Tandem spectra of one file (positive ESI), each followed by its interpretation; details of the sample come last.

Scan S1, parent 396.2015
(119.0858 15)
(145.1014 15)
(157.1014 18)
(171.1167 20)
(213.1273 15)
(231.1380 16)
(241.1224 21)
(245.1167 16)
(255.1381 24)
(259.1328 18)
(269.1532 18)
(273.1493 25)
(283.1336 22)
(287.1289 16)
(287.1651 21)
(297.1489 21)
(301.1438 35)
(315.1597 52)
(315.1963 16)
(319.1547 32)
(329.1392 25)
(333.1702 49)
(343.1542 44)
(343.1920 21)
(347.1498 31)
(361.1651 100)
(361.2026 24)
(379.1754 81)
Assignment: C20H30NO7+; most likely C20H26O7 as [M+NH4]+. No structure assigned. Estimated probability 0.97. It comes off at 7.3 min.
Annotated peaks: 119.0858 C9H11+; 145.1014 C11H13+; 157.1014 C12H13+; 171.1167 C13H15+; 213.1273 C15H17O+ loss of C5H13NO6; 231.1380 C15H19O2+ loss of C5H11NO5; 255.1381 C17H19O2+ loss of C3H11NO5; 273.1493 C17H21O3+ loss of C3H9NO4; 283.1336 C18H19O3+ loss of C2H11NO4; 287.1289 C17H19O4+ loss of C3H11NO3; 287.1651 C18H23O3+ loss of C2H7NO4; 297.1489 C19H21O3+ loss of CH9NO4; 301.1438 C18H21O4+ loss of C2H9NO3; 315.1597 C19H23O4+ loss of CH7NO3; 319.1547 C18H23O5+ loss of C2H7NO2; 329.1392 C19H21O5+ loss of CH9NO2; 333.1702 C19H25O5+ loss of CH5NO2; 343.1542 C20H23O5+ loss of 2 H2O + NH3; 347.1498 C19H23O6+ loss of CH7NO; 361.1651 C20H25O6+ loss of H2O + NH3; 379.1754 C20H27O7+ loss of NH3

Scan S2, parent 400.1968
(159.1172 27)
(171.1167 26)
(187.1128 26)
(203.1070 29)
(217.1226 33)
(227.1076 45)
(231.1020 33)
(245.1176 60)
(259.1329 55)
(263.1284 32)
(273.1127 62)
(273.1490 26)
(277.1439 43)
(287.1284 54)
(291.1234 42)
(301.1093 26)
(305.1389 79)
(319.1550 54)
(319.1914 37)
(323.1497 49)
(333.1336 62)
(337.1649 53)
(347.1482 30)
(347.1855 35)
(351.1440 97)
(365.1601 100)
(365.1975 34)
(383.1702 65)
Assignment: C19H30NO8+; most likely C19H26O8 as [M+NH4]+. No structure assigned. Estimated probability 0.97. It comes off at 7.3 min.
Annotated peaks: 159.1172 C12H15+; 171.1167 C13H15+; 187.1128 C13H15O+; 203.1070 C13H15O2+ loss of C6H15NO6; 217.1226 C14H17O2+ loss of C5H13NO6; 259.1329 C16H19O3+ loss of C3H11NO5; 263.1284 C15H19O4+ loss of C4H11NO4; 273.1127 C16H17O4+ loss of C3H13NO4; 273.1490 C17H21O3+ loss of C2H9NO5; 277.1439 C16H21O4+ loss of C3H9NO4; 287.1284 C17H19O4+ loss of C2H11NO4; 291.1234 C16H19O5+ loss of C3H11NO3; 301.1093 C17H17O5+ loss of C2H13NO3; 305.1389 C17H21O5+ loss of C2H9NO3; 319.1550 C18H23O5+ loss of CH7NO3; 323.1497 C17H23O6+ loss of C2H7NO2; 333.1336 C18H21O6+ loss of CH9NO2; 337.1649 C18H25O6+ loss of CH5NO2; 351.1440 C18H23O7+ loss of CH7NO; 365.1601 C19H25O7+ loss of H2O + NH3; 383.1702 C19H27O8+ loss of NH3

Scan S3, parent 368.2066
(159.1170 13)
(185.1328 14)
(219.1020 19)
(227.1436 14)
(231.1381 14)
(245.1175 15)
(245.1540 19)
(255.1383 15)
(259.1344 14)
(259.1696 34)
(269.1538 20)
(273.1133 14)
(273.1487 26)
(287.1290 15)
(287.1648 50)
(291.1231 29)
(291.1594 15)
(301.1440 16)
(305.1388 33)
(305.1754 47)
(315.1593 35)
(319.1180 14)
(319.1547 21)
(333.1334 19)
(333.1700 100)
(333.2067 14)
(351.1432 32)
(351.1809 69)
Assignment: C19H30NO6+; most likely C19H26O6 as [M+NH4]+. No structure assigned. Estimated probability 0.94. It comes off at 7.5 min.
Annotated peaks: 159.1170 C12H15+; 185.1328 C14H17+ loss of C5H13NO6; 219.1020 C13H15O3+ loss of C6H15NO3; 227.1436 C16H19O+ loss of C3H11NO5; 231.1381 C15H19O2+ loss of C4H11NO4; 245.1540 C16H21O2+ loss of C3H9NO4; 255.1383 C17H19O2+ loss of C2H11NO4; 259.1344 C16H19O3+ loss of C3H11NO3; 259.1696 C17H23O2+ loss of C2H7NO4; 269.1538 C18H21O2+ loss of CH9NO4; 273.1133 C16H17O4+ loss of C3H13NO2; 273.1487 C17H21O3+ loss of C2H9NO3; 287.1290 C17H19O4+ loss of C2H11NO2; 287.1648 C18H23O3+ loss of CH7NO3; 291.1231 C16H19O5+ loss of C3H11NO; 291.1594 C17H23O4+ loss of C2H7NO2; 301.1440 C18H21O4+ loss of CH9NO2; 305.1388 C17H21O5+ loss of C2H9NO; 305.1754 C18H25O4+ loss of CH5NO2; 315.1593 C19H23O4+ loss of 2 H2O + NH3; 319.1547 C18H23O5+ loss of CH7NO; 333.1700 C19H25O5+ loss of H2O + NH3; 351.1809 C19H27O6+ loss of NH3

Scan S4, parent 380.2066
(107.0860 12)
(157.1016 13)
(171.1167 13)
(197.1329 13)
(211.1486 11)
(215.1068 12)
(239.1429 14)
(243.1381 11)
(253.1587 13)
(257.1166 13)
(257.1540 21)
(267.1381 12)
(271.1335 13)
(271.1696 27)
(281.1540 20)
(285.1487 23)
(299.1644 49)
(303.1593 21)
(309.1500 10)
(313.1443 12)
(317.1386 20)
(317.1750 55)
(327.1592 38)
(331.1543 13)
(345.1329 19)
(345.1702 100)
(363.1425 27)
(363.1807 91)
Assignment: C20H30NO6+; most likely C20H26O6 as [M+NH4]+. No structure assigned. Estimated probability 0.98. It comes off at 7.4 min.
Annotated peaks: 107.0860 C8H11+; 157.1016 C12H13+; 171.1167 C13H15+; 197.1329 C15H17+ loss of C5H13NO6; 211.1486 C16H19+ loss of C4H11NO6; 215.1068 C14H15O2+ loss of C6H15NO4; 243.1381 C16H19O2+ loss of C4H11NO4; 253.1587 C18H21O+ loss of C2H9NO5; 257.1540 C17H21O2+ loss of C3H9NO4; 267.1381 C18H19O2+ loss of C2H11NO4; 271.1335 C17H19O3+ loss of C3H11NO3; 271.1696 C18H23O2+ loss of C2H7NO4; 281.1540 C19H21O2+ loss of CH9NO4; 285.1487 C18H21O3+ loss of C2H9NO3; 299.1644 C19H23O3+ loss of CH7NO3; 303.1593 C18H23O4+ loss of C2H7NO2; 309.1500 C20H21O3+ loss of H9NO3; 313.1443 C19H21O4+ loss of CH9NO2; 317.1386 C18H21O5+ loss of C2H9NO; 317.1750 C19H25O4+ loss of CH5NO2; 327.1592 C20H23O4+ loss of 2 H2O + NH3; 331.1543 C19H23O5+ loss of CH7NO; 345.1702 C20H25O5+ loss of H2O + NH3; 363.1807 C20H27O6+ loss of NH3

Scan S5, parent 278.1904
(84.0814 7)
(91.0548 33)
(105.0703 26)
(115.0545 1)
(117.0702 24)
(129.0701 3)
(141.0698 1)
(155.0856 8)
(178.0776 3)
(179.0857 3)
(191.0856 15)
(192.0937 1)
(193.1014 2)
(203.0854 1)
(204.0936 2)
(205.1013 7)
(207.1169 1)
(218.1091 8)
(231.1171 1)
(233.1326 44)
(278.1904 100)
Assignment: Neutral formula C20H23N ([M+H]+); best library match Amitriptyline, SMILES CN(C)CCC=C1c2ccccc2CCc2ccccc21. It comes off at 7.5 min.
Annotated peaks: 84.0814 C5H10N+ loss of C15H14; 91.0548 C7H7+ benzyl/tropylium; 105.0703 C8H9+ loss of C12H15N; 115.0545 C9H7+ loss of C11H17N; 117.0702 C9H9+ loss of C11H15N; 129.0701 C10H9+ loss of C10H15N; 141.0698 C11H9+ loss of C9H15N; 155.0856 C12H11+ loss of C8H13N; 179.0857 C14H11+ loss of C6H13N; 191.0856 C15H11+ loss of C5H13N; 193.1014 C15H13+ loss of C5H11N; 205.1013 C16H13+ (piece *C=C1c2ccccc2CCc2ccccc21); 207.1169 C16H15+ (piece *C=C1c2ccccc2CCc2ccccc21); 218.1091 C17H14+•; 233.1326 C18H17+ loss of C2H7N; 278.1904 precursor

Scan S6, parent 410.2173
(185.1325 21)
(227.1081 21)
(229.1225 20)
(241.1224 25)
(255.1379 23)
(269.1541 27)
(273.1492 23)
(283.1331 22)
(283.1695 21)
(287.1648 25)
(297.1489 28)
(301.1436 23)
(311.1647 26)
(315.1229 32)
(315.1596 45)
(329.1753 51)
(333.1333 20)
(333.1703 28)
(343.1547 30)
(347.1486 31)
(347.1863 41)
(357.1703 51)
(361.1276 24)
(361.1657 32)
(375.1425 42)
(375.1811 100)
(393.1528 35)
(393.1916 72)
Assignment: C21H32NO7+; most likely C21H28O7 as [M+NH4]+. No structure assigned. Estimated probability 0.96. It comes off at 7.3 min.
Annotated peaks: 185.1325 C14H17+; 229.1225 C15H17O2+ loss of C6H15NO5; 269.1541 C18H21O2+ loss of C3H11NO5; 273.1492 C17H21O3+ loss of C4H11NO4; 283.1331 C18H19O3+ loss of C3H13NO4; 283.1695 C19H23O2+ loss of C2H9NO5; 287.1648 C18H23O3+ loss of C3H9NO4; 297.1489 C19H21O3+ loss of C2H11NO4; 301.1436 C18H21O4+ loss of C3H11NO3; 311.1647 C20H23O3+ loss of CH9NO4; 315.1229 C18H19O5+ loss of C3H13NO2; 315.1596 C19H23O4+ loss of C2H9NO3; 329.1753 C20H25O4+ loss of CH7NO3; 333.1333 C18H21O6+ loss of C3H11NO; 333.1703 C19H25O5+ loss of C2H7NO2; 343.1547 C20H23O5+ loss of CH9NO2; 347.1863 C20H27O5+ loss of CH5NO2; 357.1703 C21H25O5+ loss of 2 H2O + NH3; 361.1657 C20H25O6+ loss of CH7NO; 375.1811 C21H27O6+ loss of H2O + NH3; 393.1916 C21H29O7+ loss of NH3

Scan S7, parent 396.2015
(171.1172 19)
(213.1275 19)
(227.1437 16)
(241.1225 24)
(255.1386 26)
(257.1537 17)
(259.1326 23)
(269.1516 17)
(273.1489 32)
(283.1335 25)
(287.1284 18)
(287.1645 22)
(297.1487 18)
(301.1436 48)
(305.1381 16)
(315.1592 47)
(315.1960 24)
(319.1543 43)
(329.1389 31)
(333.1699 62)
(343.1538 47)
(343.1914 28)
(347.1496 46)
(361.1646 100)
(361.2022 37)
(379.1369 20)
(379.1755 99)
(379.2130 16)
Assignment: C20H30NO7+; most likely C20H26O7 as [M+NH4]+. No structure assigned. Estimated probability 0.99. It comes off at 7.4 min.
Annotated peaks: 171.1172 C13H15+; 213.1275 C15H17O+ loss of C5H13NO6; 227.1437 C16H19O+ loss of C4H11NO6; 255.1386 C17H19O2+ loss of C3H11NO5; 257.1537 C17H21O2+ loss of C3H9NO5; 273.1489 C17H21O3+ loss of C3H9NO4; 283.1335 C18H19O3+ loss of C2H11NO4; 287.1284 C17H19O4+ loss of C3H11NO3; 287.1645 C18H23O3+ loss of C2H7NO4; 297.1487 C19H21O3+ loss of CH9NO4; 301.1436 C18H21O4+ loss of C2H9NO3; 315.1592 C19H23O4+ loss of CH7NO3; 319.1543 C18H23O5+ loss of C2H7NO2; 329.1389 C19H21O5+ loss of CH9NO2; 333.1699 C19H25O5+ loss of CH5NO2; 347.1496 C19H23O6+ loss of CH7NO; 361.1646 C20H25O6+ loss of H2O + NH3; 379.1755 C20H27O7+ loss of NH3

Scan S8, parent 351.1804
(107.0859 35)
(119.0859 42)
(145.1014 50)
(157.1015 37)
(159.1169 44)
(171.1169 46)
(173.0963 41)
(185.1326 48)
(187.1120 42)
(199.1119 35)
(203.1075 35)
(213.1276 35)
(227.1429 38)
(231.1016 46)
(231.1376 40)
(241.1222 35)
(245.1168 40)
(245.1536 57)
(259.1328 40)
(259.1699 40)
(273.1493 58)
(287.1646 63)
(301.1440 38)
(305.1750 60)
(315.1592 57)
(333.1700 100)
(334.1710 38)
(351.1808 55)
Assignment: Ion formula C19H27O6+; adduct and structure open. Estimated probability 1.00. It comes off at 7.3 min.
Annotated peaks: 107.0859 C8H11+; 119.0859 C9H11+; 145.1014 C11H13+; 157.1015 C12H13+ loss of C7H14O6; 159.1169 C12H15+ loss of C7H12O6; 171.1169 C13H15+ loss of C6H12O6; 185.1326 C14H17+ loss of C5H10O6; 187.1120 C13H15O+ loss of C6H12O5; 199.1119 C14H15O+ loss of C5H12O5; 203.1075 C13H15O2+ loss of C6H12O4; 213.1276 C15H17O+ loss of C4H10O5; 231.1016 C14H15O3+ loss of C5H12O3; 245.1536 C16H21O2+ loss of C3H6O4; 259.1699 C17H23O2+ loss of C2H4O4; 273.1493 C17H21O3+ loss of C2H6O3; 287.1646 C18H23O3+ loss of CH2O2 + H2O; 301.1440 C18H21O4+ loss of CH6O2; 305.1750 C18H25O4+ loss of CH2O2; 315.1592 C19H23O4+ loss of 2 H2O; 333.1700 C19H25O5+ loss of H2O; 351.1808 precursor

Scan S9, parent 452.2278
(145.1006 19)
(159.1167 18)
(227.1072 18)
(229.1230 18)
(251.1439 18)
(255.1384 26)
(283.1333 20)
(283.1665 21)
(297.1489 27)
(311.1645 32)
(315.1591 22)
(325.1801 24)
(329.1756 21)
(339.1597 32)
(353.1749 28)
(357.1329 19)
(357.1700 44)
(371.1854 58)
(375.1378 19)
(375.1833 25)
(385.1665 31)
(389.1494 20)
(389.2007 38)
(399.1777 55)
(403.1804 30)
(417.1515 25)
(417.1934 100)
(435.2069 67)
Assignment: C23H34NO8+; most likely C23H30O8 as [M+NH4]+. No structure assigned. Estimated probability 0.95. It comes off at 7.3 min.
Annotated peaks: 159.1167 C12H15+; 227.1072 C15H15O2+; 229.1230 C15H17O2+; 255.1384 C17H19O2+ loss of C6H15NO6; 311.1645 C20H23O3+ loss of C3H11NO5; 325.1801 C21H25O3+ loss of C2H9NO5; 329.1756 C20H25O4+ loss of C3H9NO4; 339.1597 C21H23O4+ loss of C2H11NO4; 353.1749 C22H25O4+ loss of CH9NO4; 357.1700 C21H25O5+ loss of C2H9NO3; 371.1854 C22H27O5+ loss of CH7NO3; 385.1665 C22H25O6+ loss of CH9NO2; 417.1934 C23H29O7+ loss of H2O + NH3

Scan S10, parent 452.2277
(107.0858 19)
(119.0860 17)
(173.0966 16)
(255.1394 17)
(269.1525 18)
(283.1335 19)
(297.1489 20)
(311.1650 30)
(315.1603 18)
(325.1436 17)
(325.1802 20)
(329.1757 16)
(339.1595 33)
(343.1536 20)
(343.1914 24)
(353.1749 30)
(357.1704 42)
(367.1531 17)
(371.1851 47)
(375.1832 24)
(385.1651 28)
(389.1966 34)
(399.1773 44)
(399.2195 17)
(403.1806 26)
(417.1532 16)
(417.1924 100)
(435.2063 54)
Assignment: C23H34NO8+; most likely C23H30O8 as [M+NH4]+. No structure assigned. Estimated probability 0.93. It comes off at 7.4 min.
Annotated peaks: 107.0858 C8H11+; 119.0860 C9H11+; 255.1394 C17H19O2+ loss of C6H15NO6; 311.1650 C20H23O3+ loss of C3H11NO5; 315.1603 C19H23O4+ loss of C4H11NO4; 325.1436 C20H21O4+ loss of C3H13NO4; 325.1802 C21H25O3+ loss of C2H9NO5; 329.1757 C20H25O4+ loss of C3H9NO4; 339.1595 C21H23O4+ loss of C2H11NO4; 343.1914 C21H27O4+ loss of C2H7NO4; 353.1749 C22H25O4+ loss of CH9NO4; 357.1704 C21H25O5+ loss of C2H9NO3; 385.1651 C22H25O6+ loss of CH9NO2; 389.1966 C22H29O6+ loss of CH5NO2; 417.1924 C23H29O7+ loss of H2O + NH3

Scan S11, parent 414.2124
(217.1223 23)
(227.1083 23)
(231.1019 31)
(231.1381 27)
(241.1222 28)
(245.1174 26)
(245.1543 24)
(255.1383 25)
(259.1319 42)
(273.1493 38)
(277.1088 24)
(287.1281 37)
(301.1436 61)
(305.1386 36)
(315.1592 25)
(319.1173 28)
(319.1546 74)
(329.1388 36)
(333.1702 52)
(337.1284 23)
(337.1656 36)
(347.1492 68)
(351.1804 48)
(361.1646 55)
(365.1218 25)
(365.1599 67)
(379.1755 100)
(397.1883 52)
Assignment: C20H32NO8+; most likely C20H28O8 as [M+NH4]+. No structure assigned. Estimated probability 0.98. It comes off at 7.3 min.
Annotated peaks: 217.1223 C14H17O2+ loss of C6H15NO6; 227.1083 C15H15O2+ loss of C5H17NO6; 231.1381 C15H19O2+ loss of C5H13NO6; 245.1543 C16H21O2+ loss of C4H11NO6; 255.1383 C17H19O2+ loss of C3H13NO6; 273.1493 C17H21O3+ loss of C3H11NO5; 287.1281 C17H19O4+ loss of C3H13NO4; 301.1436 C18H21O4+ loss of C2H11NO4; 305.1386 C17H21O5+ loss of C3H11NO3; 315.1592 C19H23O4+ loss of CH9NO4; 319.1546 C18H23O5+ loss of C2H9NO3; 329.1388 C19H21O5+ loss of CH11NO3; 333.1702 C19H25O5+ loss of CH7NO3; 337.1284 C17H21O7+ loss of C3H11NO; 337.1656 C18H25O6+ loss of C2H7NO2; 347.1492 C19H23O6+ loss of CH9NO2; 351.1804 C19H27O6+ loss of CH5NO2; 361.1646 C20H25O6+ loss of 2 H2O + NH3; 365.1599 C19H25O7+ loss of CH7NO; 379.1755 C20H27O7+ loss of H2O + NH3; 397.1883 C20H29O8+ loss of NH3

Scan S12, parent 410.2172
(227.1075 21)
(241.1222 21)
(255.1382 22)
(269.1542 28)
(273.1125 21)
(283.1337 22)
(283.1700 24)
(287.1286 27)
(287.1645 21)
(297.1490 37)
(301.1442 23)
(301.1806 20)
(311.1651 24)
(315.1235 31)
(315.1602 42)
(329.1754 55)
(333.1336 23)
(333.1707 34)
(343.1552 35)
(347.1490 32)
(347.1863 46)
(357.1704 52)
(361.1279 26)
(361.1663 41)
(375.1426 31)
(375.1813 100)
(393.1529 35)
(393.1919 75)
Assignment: C21H32NO7+; most likely C21H28O7 as [M+NH4]+. No structure assigned. Estimated probability 0.96. It comes off at 7.4 min.
Annotated peaks: 269.1542 C18H21O2+ loss of C3H11NO5; 283.1337 C18H19O3+ loss of C3H13NO4; 283.1700 C19H23O2+ loss of C2H9NO5; 287.1645 C18H23O3+ loss of C3H9NO4; 297.1490 C19H21O3+ loss of C2H11NO4; 301.1442 C18H21O4+ loss of C3H11NO3; 301.1806 C19H25O3+ loss of C2H7NO4; 311.1651 C20H23O3+ loss of CH9NO4; 315.1235 C18H19O5+ loss of C3H13NO2; 315.1602 C19H23O4+ loss of C2H9NO3; 329.1754 C20H25O4+ loss of CH7NO3; 333.1336 C18H21O6+ loss of C3H11NO; 333.1707 C19H25O5+ loss of C2H7NO2; 343.1552 C20H23O5+ loss of CH9NO2; 347.1490 C19H23O6+ loss of C2H9NO; 347.1863 C20H27O5+ loss of CH5NO2; 357.1704 C21H25O5+ loss of 2 H2O + NH3; 361.1663 C20H25O6+ loss of CH7NO; 375.1813 C21H27O6+ loss of H2O + NH3; 393.1919 C21H29O7+ loss of NH3

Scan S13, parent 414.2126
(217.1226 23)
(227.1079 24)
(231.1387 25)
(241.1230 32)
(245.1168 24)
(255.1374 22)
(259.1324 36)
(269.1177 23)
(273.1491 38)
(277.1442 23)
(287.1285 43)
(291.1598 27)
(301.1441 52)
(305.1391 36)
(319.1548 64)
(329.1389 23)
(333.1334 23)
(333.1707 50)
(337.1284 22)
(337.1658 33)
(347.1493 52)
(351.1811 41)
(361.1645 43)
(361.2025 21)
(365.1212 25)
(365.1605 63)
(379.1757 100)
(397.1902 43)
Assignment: C20H32NO8+; most likely C20H28O8 as [M+NH4]+. No structure assigned. Estimated probability 0.97. It comes off at 7.4 min.
Annotated peaks: 217.1226 C14H17O2+ loss of C6H15NO6; 227.1079 C15H15O2+ loss of C5H17NO6; 231.1387 C15H19O2+ loss of C5H13NO6; 269.1177 C17H17O3+ loss of C3H15NO5; 273.1491 C17H21O3+ loss of C3H11NO5; 277.1442 C16H21O4+ loss of C4H11NO4; 287.1285 C17H19O4+ loss of C3H13NO4; 291.1598 C17H23O4+ loss of C3H9NO4; 301.1441 C18H21O4+ loss of C2H11NO4; 305.1391 C17H21O5+ loss of C3H11NO3; 319.1548 C18H23O5+ loss of C2H9NO3; 329.1389 C19H21O5+ loss of CH11NO3; 333.1334 C18H21O6+ loss of C2H11NO2; 333.1707 C19H25O5+ loss of CH7NO3; 337.1284 C17H21O7+ loss of C3H11NO; 337.1658 C18H25O6+ loss of C2H7NO2; 347.1493 C19H23O6+ loss of CH9NO2; 351.1811 C19H27O6+ loss of CH5NO2; 365.1605 C19H25O7+ loss of CH7NO; 379.1757 C20H27O7+ loss of H2O + NH3

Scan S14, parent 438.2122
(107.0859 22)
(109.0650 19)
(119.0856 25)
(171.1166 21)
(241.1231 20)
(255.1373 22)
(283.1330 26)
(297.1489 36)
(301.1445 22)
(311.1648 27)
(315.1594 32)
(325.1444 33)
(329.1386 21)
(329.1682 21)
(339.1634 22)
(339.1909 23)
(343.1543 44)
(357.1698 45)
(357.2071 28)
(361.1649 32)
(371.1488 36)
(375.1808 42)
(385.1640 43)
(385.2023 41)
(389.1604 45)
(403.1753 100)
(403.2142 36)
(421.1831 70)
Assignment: C22H32NO8+; most likely C22H28O8 as [M+NH4]+. No structure assigned. Estimated probability 0.95. It comes off at 7.4 min.
Annotated peaks: 107.0859 C8H11+; 109.0650 C7H9O+; 119.0856 C9H11+; 171.1166 C13H15+; 241.1231 C16H17O2+ loss of C6H15NO6; 297.1489 C19H21O3+ loss of C3H11NO5; 301.1445 C18H21O4+ loss of C4H11NO4; 311.1648 C20H23O3+ loss of C2H9NO5; 315.1594 C19H23O4+ loss of C3H9NO4; 325.1444 C20H21O4+ loss of C2H11NO4; 329.1386 C19H21O5+ loss of C3H11NO3; 343.1543 C20H23O5+ loss of C2H9NO3; 357.1698 C21H25O5+ loss of CH7NO3; 361.1649 C20H25O6+ loss of C2H7NO2; 375.1808 C21H27O6+ loss of CH5NO2; 389.1604 C21H25O7+ loss of CH7NO; 403.1753 C22H27O7+ loss of H2O + NH3

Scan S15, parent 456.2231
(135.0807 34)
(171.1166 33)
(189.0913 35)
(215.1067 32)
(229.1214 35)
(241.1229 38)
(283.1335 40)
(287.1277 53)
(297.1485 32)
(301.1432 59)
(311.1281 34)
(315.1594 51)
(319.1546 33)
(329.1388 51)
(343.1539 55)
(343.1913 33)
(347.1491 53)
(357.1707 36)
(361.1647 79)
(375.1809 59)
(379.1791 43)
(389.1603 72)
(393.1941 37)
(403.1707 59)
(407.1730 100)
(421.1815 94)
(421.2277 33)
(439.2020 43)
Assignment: Ion formula C22H34NO9+; adduct and structure open. Estimated probability 1.00. It comes off at 7.5 min.
Annotated peaks: 135.0807 C9H11O+; 171.1166 C13H15+; 189.0913 C12H13O2+; 215.1067 C14H15O2+; 241.1229 C16H17O2+; 297.1485 C19H21O3+ loss of C3H13NO6; 311.1281 C19H19O4+ loss of C3H15NO5; 315.1594 C19H23O4+ loss of C3H11NO5; 319.1546 C18H23O5+ loss of C4H11NO4; 329.1388 C19H21O5+ loss of C3H13NO4; 343.1913 C21H27O4+ loss of CH7NO5; 347.1491 C19H23O6+ loss of C3H11NO3; 357.1707 C21H25O5+ loss of CH9NO4; 361.1647 C20H25O6+ loss of C2H9NO3; 375.1809 C21H27O6+ loss of CH7NO3; 389.1603 C21H25O7+ loss of CH9NO2; 407.1730 C21H27O8+ loss of CH7NO

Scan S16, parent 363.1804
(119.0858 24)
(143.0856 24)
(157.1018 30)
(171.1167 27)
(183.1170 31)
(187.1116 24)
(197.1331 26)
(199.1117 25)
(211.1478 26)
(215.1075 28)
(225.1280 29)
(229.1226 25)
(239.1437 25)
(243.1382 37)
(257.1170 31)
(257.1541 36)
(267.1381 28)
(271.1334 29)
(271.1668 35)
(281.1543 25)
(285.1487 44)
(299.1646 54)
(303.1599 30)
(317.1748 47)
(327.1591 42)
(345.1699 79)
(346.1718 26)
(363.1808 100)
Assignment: Ion formula C20H27O6+; adduct and structure open. Estimated probability 1.00. It comes off at 7.3 min.
Annotated peaks: 119.0858 C9H11+; 143.0856 C11H11+; 157.1018 C12H13+; 171.1167 C13H15+ loss of C7H12O6; 183.1170 C14H15+ loss of C6H12O6; 187.1116 C13H15O+ loss of C7H12O5; 197.1331 C15H17+ loss of C5H10O6; 199.1117 C14H15O+ loss of C6H12O5; 215.1075 C14H15O2+ loss of C6H12O4; 225.1280 C16H17O+ loss of C4H10O5; 229.1226 C15H17O2+ loss of C5H10O4; 239.1437 C17H19O+ loss of C3H8O5; 243.1382 C16H19O2+ loss of C4H8O4; 257.1541 C17H21O2+ loss of C3H6O4; 267.1381 C18H19O2+ loss of C2H8O4; 271.1334 C17H19O3+ loss of C3H8O3; 281.1543 C19H21O2+ loss of CH6O4; 285.1487 C18H21O3+ loss of C2H6O3; 299.1646 C19H23O3+ loss of CH2O2 + H2O; 303.1599 C18H23O4+ loss of C2H4O2; 317.1748 C19H25O4+ loss of CH2O2; 327.1591 C20H23O4+ loss of 2 H2O; 345.1699 C20H25O5+ loss of H2O; 363.1808 precursor

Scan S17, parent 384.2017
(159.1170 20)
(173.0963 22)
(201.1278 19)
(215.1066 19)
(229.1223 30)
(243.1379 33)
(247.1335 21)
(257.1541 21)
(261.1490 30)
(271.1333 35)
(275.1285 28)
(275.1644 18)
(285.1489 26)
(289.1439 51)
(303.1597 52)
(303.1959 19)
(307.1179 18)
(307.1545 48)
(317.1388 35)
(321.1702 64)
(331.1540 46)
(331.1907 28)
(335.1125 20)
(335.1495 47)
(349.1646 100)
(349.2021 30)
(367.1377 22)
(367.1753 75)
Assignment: C19H30NO7+; most likely C19H26O7 as [M+NH4]+. No structure assigned. Estimated probability 0.96. It comes off at 7.4 min.
Annotated peaks: 159.1170 C12H15+; 201.1278 C14H17O+ loss of C5H13NO6; 243.1379 C16H19O2+ loss of C3H11NO5; 247.1335 C15H19O3+ loss of C4H11NO4; 257.1541 C17H21O2+ loss of C2H9NO5; 261.1490 C16H21O3+ loss of C3H9NO4; 271.1333 C17H19O3+ loss of C2H11NO4; 275.1285 C16H19O4+ loss of C3H11NO3; 275.1644 C17H23O3+ loss of C2H7NO4; 285.1489 C18H21O3+ loss of CH9NO4; 289.1439 C17H21O4+ loss of C2H9NO3; 303.1597 C18H23O4+ loss of CH7NO3; 307.1179 C16H19O6+ loss of C3H11NO; 307.1545 C17H23O5+ loss of C2H7NO2; 317.1388 C18H21O5+ loss of CH9NO2; 321.1702 C18H25O5+ loss of CH5NO2; 335.1495 C18H23O6+ loss of CH7NO; 349.1646 C19H25O6+ loss of H2O + NH3; 367.1753 C19H27O7+ loss of NH3

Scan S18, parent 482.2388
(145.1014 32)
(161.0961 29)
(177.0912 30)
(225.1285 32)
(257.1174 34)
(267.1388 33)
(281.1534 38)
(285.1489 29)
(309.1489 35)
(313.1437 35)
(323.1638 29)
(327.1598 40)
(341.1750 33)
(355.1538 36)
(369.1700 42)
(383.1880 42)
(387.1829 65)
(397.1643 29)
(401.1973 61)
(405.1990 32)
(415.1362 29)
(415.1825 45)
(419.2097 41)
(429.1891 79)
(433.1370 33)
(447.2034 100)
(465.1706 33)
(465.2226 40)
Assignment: C24H36NO9+; most likely C24H32O9 as [M+NH4]+. No structure assigned. Estimated probability 0.95. It comes off at 7.3 min.
Structure candidates for C24H32O9 [M+NH4]+, most likely first: COC(=O)C1(O)C(=O)C2(C)C(CCC1(C)C(C)=O)C1(C)OC(=O)CC13C2CC(=O)OC3(C)C (0.11); something else (0.89)
Annotated peaks: 145.1014 C11H13+; 161.0961 C11H13O+; 177.0912 C11H13O2+; 225.1285 C16H17O+; 257.1174 C16H17O3+; 285.1489 C18H21O3+ loss of C6H15NO6; 341.1750 C21H25O4+ loss of C3H11NO5; 369.1700 C22H25O5+ loss of C2H11NO4; 383.1880 C23H27O5+ loss of CH9NO4; 387.1829 C22H27O6+ loss of C2H9NO3; 401.1973 C23H29O6+ loss of CH7NO3; 447.2034 C24H31O8+ loss of H2O + NH3

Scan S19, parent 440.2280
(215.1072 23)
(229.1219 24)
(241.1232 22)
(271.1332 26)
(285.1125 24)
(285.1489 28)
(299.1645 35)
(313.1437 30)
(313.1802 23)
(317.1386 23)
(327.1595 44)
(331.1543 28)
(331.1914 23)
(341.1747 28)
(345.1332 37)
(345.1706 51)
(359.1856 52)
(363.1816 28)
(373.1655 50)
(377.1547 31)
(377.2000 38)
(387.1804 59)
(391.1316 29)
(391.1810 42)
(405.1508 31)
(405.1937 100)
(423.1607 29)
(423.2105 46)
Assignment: C22H34NO8+; most likely C22H30O8 as [M+NH4]+. No structure assigned. Estimated probability 0.97. It comes off at 7.5 min.
Annotated peaks: 215.1072 C14H15O2+; 241.1232 C16H17O2+ loss of C6H17NO6; 299.1645 C19H23O3+ loss of C3H11NO5; 313.1437 C19H21O4+ loss of C3H13NO4; 313.1802 C20H25O3+ loss of C2H9NO5; 327.1595 C20H23O4+ loss of C2H11NO4; 331.1543 C19H23O5+ loss of C3H11NO3; 331.1914 C20H27O4+ loss of C2H7NO4; 345.1706 C20H25O5+ loss of C2H9NO3; 359.1856 C21H27O5+ loss of CH7NO3; 363.1816 C20H27O6+ loss of C2H7NO2; 373.1655 C21H25O6+ loss of CH9NO2; 387.1804 C22H27O6+ loss of 2 H2O + NH3; 405.1937 C22H29O7+ loss of H2O + NH3

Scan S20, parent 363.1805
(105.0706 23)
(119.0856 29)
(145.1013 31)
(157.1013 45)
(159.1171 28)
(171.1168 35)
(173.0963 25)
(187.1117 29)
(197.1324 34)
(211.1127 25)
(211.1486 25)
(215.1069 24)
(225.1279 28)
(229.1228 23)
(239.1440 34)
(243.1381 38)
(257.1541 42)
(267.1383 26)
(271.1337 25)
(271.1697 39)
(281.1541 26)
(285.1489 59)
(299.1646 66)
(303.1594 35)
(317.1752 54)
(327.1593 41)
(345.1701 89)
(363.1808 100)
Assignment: Ion formula C20H27O6+; adduct and structure open. Estimated probability 1.00. It comes off at 7.4 min.
Annotated peaks: 105.0706 C8H9+; 119.0856 C9H11+; 145.1013 C11H13+; 157.1013 C12H13+; 159.1171 C12H15+; 171.1168 C13H15+ loss of C7H12O6; 187.1117 C13H15O+ loss of C7H12O5; 197.1324 C15H17+ loss of C5H10O6; 211.1127 C15H15O+ loss of C5H12O5; 211.1486 C16H19+ loss of C4H8O6; 215.1069 C14H15O2+ loss of C6H12O4; 225.1279 C16H17O+ loss of C4H10O5; 229.1228 C15H17O2+ loss of C5H10O4; 239.1440 C17H19O+ loss of C3H8O5; 243.1381 C16H19O2+ loss of C4H8O4; 257.1541 C17H21O2+ loss of C3H6O4; 267.1383 C18H19O2+ loss of C2H8O4; 271.1337 C17H19O3+ loss of C3H8O3; 271.1697 C18H23O2+ loss of C2H4O4; 281.1541 C19H21O2+ loss of CH6O4; 285.1489 C18H21O3+ loss of C2H6O3; 299.1646 C19H23O3+ loss of CH2O2 + H2O; 303.1594 C18H23O4+ loss of C2H4O2; 317.1752 C19H25O4+ loss of CH2O2; 327.1593 C20H23O4+ loss of 2 H2O; 345.1701 C20H25O5+ loss of H2O; 363.1808 precursor

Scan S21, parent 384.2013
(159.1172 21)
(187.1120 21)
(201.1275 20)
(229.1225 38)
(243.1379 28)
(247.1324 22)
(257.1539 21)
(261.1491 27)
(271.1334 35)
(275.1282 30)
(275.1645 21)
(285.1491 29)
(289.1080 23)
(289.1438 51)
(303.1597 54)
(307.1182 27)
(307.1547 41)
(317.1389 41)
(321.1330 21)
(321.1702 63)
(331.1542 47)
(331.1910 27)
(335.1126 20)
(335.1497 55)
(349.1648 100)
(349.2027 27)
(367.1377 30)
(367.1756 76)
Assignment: C19H30NO7+; most likely C19H26O7 as [M+NH4]+. No structure assigned. Estimated probability 0.98. It comes off at 7.3 min.
Annotated peaks: 159.1172 C12H15+; 187.1120 C13H15O+ loss of C6H15NO6; 201.1275 C14H17O+ loss of C5H13NO6; 243.1379 C16H19O2+ loss of C3H11NO5; 257.1539 C17H21O2+ loss of C2H9NO5; 261.1491 C16H21O3+ loss of C3H9NO4; 271.1334 C17H19O3+ loss of C2H11NO4; 275.1282 C16H19O4+ loss of C3H11NO3; 275.1645 C17H23O3+ loss of C2H7NO4; 285.1491 C18H21O3+ loss of CH9NO4; 289.1080 C16H17O5+ loss of C3H13NO2; 289.1438 C17H21O4+ loss of C2H9NO3; 303.1597 C18H23O4+ loss of CH7NO3; 307.1182 C16H19O6+ loss of C3H11NO; 307.1547 C17H23O5+ loss of C2H7NO2; 317.1389 C18H21O5+ loss of CH9NO2; 321.1702 C18H25O5+ loss of CH5NO2; 331.1542 C19H23O5+ loss of 2 H2O + NH3; 335.1497 C18H23O6+ loss of CH7NO; 349.1648 C19H25O6+ loss of H2O + NH3; 367.1756 C19H27O7+ loss of NH3

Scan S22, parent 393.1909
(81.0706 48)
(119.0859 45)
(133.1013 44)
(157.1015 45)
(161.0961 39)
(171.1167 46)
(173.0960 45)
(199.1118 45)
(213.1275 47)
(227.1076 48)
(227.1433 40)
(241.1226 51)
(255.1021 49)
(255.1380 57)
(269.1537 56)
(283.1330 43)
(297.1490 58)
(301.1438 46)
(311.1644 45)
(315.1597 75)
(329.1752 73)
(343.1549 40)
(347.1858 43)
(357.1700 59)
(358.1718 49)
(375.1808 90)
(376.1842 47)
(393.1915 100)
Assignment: Ion formula C21H29O7+; adduct and structure open. Estimated probability 1.00. It comes off at 7.3 min.
Annotated peaks: 81.0706 C6H9+; 119.0859 C9H11+; 133.1013 C10H13+; 157.1015 C12H13+; 161.0961 C11H13O+; 171.1167 C13H15+; 199.1118 C14H15O+ loss of C7H14O6; 213.1275 C15H17O+ loss of C6H12O6; 227.1076 C15H15O2+ loss of C6H14O5; 227.1433 C16H19O+ loss of C5H10O6; 241.1226 C16H17O2+ loss of C5H12O5; 255.1380 C17H19O2+ loss of C4H10O5; 269.1537 C18H21O2+ loss of C3H8O5; 283.1330 C18H19O3+ loss of C3H10O4; 297.1490 C19H21O3+ loss of C2H8O4; 301.1438 C18H21O4+ loss of C3H8O3; 311.1644 C20H23O3+ loss of CH6O4; 315.1597 C19H23O4+ loss of C2H6O3; 329.1752 C20H25O4+ loss of CH2O2 + H2O; 343.1549 C20H23O5+ loss of CH6O2; 347.1858 C20H27O5+ loss of CH2O2; 357.1700 C21H25O5+ loss of 2 H2O; 375.1808 C21H27O6+ loss of H2O; 393.1915 precursor

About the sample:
Source given for the study: environmental samples
Mass spectrometer: Q Exactive
Preparation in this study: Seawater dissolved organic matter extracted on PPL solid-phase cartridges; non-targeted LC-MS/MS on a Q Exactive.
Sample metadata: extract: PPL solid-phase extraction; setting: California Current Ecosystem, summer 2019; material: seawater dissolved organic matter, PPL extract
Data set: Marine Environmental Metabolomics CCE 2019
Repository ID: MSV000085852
